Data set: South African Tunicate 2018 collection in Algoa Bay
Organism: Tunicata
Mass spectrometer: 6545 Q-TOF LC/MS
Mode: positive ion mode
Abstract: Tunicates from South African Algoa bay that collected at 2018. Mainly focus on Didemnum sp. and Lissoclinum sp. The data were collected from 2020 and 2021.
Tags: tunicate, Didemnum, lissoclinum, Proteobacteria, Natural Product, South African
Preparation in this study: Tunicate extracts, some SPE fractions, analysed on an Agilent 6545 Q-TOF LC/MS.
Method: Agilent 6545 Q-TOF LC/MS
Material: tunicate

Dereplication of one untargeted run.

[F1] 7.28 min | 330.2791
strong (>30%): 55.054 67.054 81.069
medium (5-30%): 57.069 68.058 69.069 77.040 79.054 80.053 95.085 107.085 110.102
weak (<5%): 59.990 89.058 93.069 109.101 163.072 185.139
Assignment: Composition C22H36NO+; not identified further.
Fragment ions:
  55.054 C4H7+
  57.069 C4H9+
  67.054 C5H7+
  69.069 C5H9+
  79.054 C6H7+
  81.069 C6H9+
  95.085 C7H11+
  107.085 C8H11+
  109.101 C8H13+

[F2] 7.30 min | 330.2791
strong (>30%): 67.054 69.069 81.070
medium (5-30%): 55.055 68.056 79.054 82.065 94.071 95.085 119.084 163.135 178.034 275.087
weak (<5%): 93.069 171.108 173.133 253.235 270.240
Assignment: Composition C22H36NO+; not identified further.
Fragment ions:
  55.055 C4H7+
  67.054 C5H7+
  69.069 C5H9+
  79.054 C6H7+
  81.070 C6H9+
  82.065 C5H8N+
  93.069 C7H9+
  95.085 C7H11+
  119.084 C9H11+
  173.133 C13H17+

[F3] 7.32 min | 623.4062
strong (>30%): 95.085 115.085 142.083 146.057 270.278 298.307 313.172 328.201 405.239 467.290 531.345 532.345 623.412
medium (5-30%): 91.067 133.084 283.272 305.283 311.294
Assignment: No confident match or formula.
